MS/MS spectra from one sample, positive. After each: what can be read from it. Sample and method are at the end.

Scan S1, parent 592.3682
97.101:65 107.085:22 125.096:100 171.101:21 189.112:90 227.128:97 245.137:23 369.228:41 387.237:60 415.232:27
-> Likely formula C29H50O11 ([M+NH4]+, ion C29H54NO11+). (p = 0.99). Observed at 5.5 min.
Annotated peaks: 415.232 = C21H35O8+; 387.237 = C20H35O7+; 369.228 = C20H33O6+; 245.137 = C12H21O5+; 227.128 = C12H19O4+; 189.112 = C9H17O4+; 171.101 = C9H15O3+; 125.096 = C8H13O+; 107.085 = C8H11+; 97.101 = C7H13+

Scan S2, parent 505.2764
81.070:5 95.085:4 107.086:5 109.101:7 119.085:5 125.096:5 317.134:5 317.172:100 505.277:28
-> Likely formula C26H42O8 ([M+Na]+, ion C26H42NaO8+). (p = 0.93). Observed at 5.5 min.
Annotated peaks: 505.277 = C26H42NaO8+ precursor; 317.172 = C17H26NaO4+; 125.096 = C8H13O+; 119.085 = C9H11+; 109.101 = C8H13+; 107.086 = C8H11+; 95.085 = C7H11+; 81.070 = C6H9+

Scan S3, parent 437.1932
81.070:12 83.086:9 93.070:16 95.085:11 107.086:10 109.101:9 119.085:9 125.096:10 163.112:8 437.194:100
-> Likely formula C21H34O7 ([M+K]+, ion C21H34KO7+). (p = 0.77). Observed at 6.0 min.
Annotated peaks: 437.194 = C21H34KO7+ precursor; 163.112 = C11H15O+; 125.096 = C8H13O+; 119.085 = C9H11+; 109.101 = C8H13+; 107.086 = C8H11+; 95.085 = C7H11+; 93.070 = C7H9+; 83.086 = C6H11+; 81.070 = C6H9+

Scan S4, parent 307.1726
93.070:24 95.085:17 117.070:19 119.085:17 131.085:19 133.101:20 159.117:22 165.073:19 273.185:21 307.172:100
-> Ion formula probably C18H27O2S+. (p = 0.83). Observed at 6.0 min.
Annotated peaks: 307.172 = C18H27O2S+ precursor; 273.185 = C18H25O2+ (loss of H2S); 165.073 = C10H13S+; 159.117 = C12H15+; 133.101 = C10H13+; 131.085 = C10H11+; 119.085 = C9H11+; 117.070 = C9H9+; 95.085 = C7H11+; 93.070 = C7H9+

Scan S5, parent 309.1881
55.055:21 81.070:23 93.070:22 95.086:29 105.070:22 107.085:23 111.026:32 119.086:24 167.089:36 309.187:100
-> Ion formula probably C18H29O2S+. (p = 0.58). Observed at 6.1 min.
Annotated peaks: 309.187 = C18H29O2S+ precursor; 167.089 = C10H15S+; 119.086 = C9H11+; 111.026 = C6H7S+; 107.085 = C8H11+; 105.070 = C8H9+; 95.086 = C7H11+; 93.070 = C7H9+; 81.070 = C6H9+; 55.055 = C4H7+

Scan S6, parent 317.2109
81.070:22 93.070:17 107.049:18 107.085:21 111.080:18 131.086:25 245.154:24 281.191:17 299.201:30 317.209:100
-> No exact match. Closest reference: Carboprostacyclin, CCCCCC(O)C=CC1C(O)CC2CC(=CCCCC(=O)O)CC21 ([M+H-2H2O]+ 315.2319), shifted by +1.9793 (+O -CH2). 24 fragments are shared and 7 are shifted. Ion formula C20H29O3+. The formula is firmer than the structure. Observed at 6.2 min.
Annotated peaks: 317.209 = C20H29O3+ precursor; 299.201 = C20H27O2+ (loss of H2O); 245.154 = C16H21O2+ (loss of C4H8O); 131.086 = C10H11+; 107.085 = C8H11+; 107.049 = C7H7O+; 93.070 = C7H9+; 81.070 = C6H9+

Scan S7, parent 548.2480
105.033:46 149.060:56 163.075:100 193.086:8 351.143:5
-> Likely formula C28H34O10 ([M+NH4]+, ion C28H38NO10+). (p = 0.97). Observed at 6.5 min.
Annotated peaks: 351.143 = C18H23O7+; 193.086 = C11H13O3+; 163.075 = C10H11O2+; 149.060 = C9H9O2+; 105.033 = C7H5O+

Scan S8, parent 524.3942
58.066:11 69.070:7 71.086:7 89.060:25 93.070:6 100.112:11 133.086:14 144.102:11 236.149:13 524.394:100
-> LDGTS 20:3, C30H53NO6, [M+H]+; lyso-DGTS or lyso-DGTA betaine lipid by its class-specific fragments. Observed at 6.8 min.
Annotated peaks: 524.394 = C30H54NO6+ precursor; 236.149 = C10H22NO5+; 144.102 = C7H14NO2+; 100.112 = C6H14N+; 93.070 = C7H9+; 71.086 = C5H11+; 69.070 = C5H9+; 58.066 = C3H8N+

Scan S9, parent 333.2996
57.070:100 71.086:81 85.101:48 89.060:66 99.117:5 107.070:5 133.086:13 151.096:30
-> Ion formula C19H41O4+; adduct and structure open. (p = 1.00). Observed at 7.1 min.
Annotated peaks: 151.096 = C6H15O4+; 107.070 = C4H11O3+; 99.117 = C7H15+; 85.101 = C6H13+; 71.086 = C5H11+; 57.070 = C4H9+

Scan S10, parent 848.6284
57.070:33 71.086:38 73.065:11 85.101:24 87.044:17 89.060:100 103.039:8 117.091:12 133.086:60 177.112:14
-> Likely formula C42H86O15 ([M+NH4]+, ion C42H90NO15+). (p = 0.94). Observed at 7.2 min.
Annotated peaks: 177.112 = C8H17O4+; 133.086 = C6H13O3+; 117.091 = C6H13O2+; 103.039 = C4H7O3+; 89.060 = C4H9O2+; 87.044 = C4H7O2+; 85.101 = C6H13+; 73.065 = C4H9O+; 71.086 = C5H11+; 57.070 = C4H9+
Candidates for C42H86O15 [M+NH4]+, with the chance of each: 0.30 CCCCCCCCCCCCCCOCCOCCOCCOCCOCCOCCOCCOCCOCCOCCOCCOCCOCCOCCO; 0.70 other

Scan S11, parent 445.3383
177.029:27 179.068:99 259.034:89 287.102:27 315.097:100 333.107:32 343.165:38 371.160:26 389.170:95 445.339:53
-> Not annotated. Observed at 7.3 min.

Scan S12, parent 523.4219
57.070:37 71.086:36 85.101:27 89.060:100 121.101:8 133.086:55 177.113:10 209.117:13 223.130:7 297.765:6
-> Likely formula C28H58O8 ([M+H]+, ion C28H59O8+). (p = 0.96). Observed at 7.5 min.
Annotated peaks: 209.117 = C12H17O3+; 121.101 = C9H13+; 85.101 = C6H13+; 71.086 = C5H11+; 57.070 = C4H9+
Candidates for C28H58O8 [M+H]+, with the chance of each: 0.48 CCCCCCCCCCCCCCOCCOCCOCCOCCOCCOCCOCCO; 0.03 CCCCCCCCCCCC(C)COCCOCCOCCOCCOCCOCCOCCO (in silico); 0.49 other

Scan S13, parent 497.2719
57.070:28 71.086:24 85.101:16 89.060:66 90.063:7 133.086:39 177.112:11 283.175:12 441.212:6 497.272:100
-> Likely formula C24H42O9 ([M+Na]+, ion C24H42NaO9+). (p = 0.92). Observed at 7.5 min.
Annotated peaks: 497.272 = C24H42NaO9+ precursor; 283.175 = C12H27O7+; 177.112 = C8H17O4+; 133.086 = C6H13O3+; 89.060 = C4H9O2+; 85.101 = C6H13+; 71.086 = C5H11+; 57.070 = C4H9+

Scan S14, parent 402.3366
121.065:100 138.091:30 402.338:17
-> Likely formula C26H43NO2 ([M+H]+, ion C26H44NO2+). (p = 0.94). Observed at 8.1 min.
Annotated peaks: 402.338 = C26H44NO2+ precursor; 138.091 = C8H12NO+; 121.065 = C8H9O+

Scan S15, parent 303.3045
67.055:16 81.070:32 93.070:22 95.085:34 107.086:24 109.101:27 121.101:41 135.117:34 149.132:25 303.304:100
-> Ion formula C22H39+; adduct and structure open. (p = 0.98). Observed at 8.3 min.
Annotated peaks: 303.304 = C22H39+ precursor; 149.132 = C11H17+; 135.117 = C10H15+; 121.101 = C9H13+; 109.101 = C8H13+; 107.086 = C8H11+; 95.085 = C7H11+; 93.070 = C7H9+; 81.070 = C6H9+; 67.055 = C5H7+

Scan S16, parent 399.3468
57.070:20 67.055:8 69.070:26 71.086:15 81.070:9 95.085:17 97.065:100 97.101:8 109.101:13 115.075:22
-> Likely formula C24H46O4 ([M+H]+, ion C24H47O4+). (p = 0.83). Observed at 8.5 min.
Annotated peaks: 115.075 = C6H11O2+; 109.101 = C8H13+; 97.101 = C7H13+; 97.065 = C6H9O+; 95.085 = C7H11+; 81.070 = C6H9+; 71.086 = C5H11+; 69.070 = C5H9+; 67.055 = C5H7+; 57.070 = C4H9+

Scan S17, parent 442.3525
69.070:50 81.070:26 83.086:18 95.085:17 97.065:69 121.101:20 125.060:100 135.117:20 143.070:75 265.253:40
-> Likely formula C25H44O5 ([M+NH4]+, ion C25H48NO5+). (p = 0.98). Observed at 8.5 min.
Annotated peaks: 265.253 = C18H33O+; 143.070 = C7H11O3+; 135.117 = C10H15+; 125.060 = C7H9O2+; 121.101 = C9H13+; 97.065 = C6H9O+; 95.085 = C7H11+; 83.086 = C6H11+; 81.070 = C6H9+; 69.070 = C5H9+

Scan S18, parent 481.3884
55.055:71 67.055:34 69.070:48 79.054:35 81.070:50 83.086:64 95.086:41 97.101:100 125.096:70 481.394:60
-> Not annotated. Observed at 8.6 min.

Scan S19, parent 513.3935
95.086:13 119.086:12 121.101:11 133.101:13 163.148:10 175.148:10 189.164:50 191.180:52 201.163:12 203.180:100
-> Ion formula C33H53O4+; adduct and structure open. (p = 1.00). Observed at 8.7 min.
Annotated peaks: 203.180 = C15H23+; 201.163 = C15H21+; 191.180 = C14H23+; 189.164 = C14H21+; 175.148 = C13H19+; 163.148 = C12H19+; 133.101 = C10H13+; 121.101 = C9H13+; 119.086 = C9H11+; 95.086 = C7H11+

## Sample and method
Source given for the study: environmental samples
Mass spectrometer: Q Exactive
Method: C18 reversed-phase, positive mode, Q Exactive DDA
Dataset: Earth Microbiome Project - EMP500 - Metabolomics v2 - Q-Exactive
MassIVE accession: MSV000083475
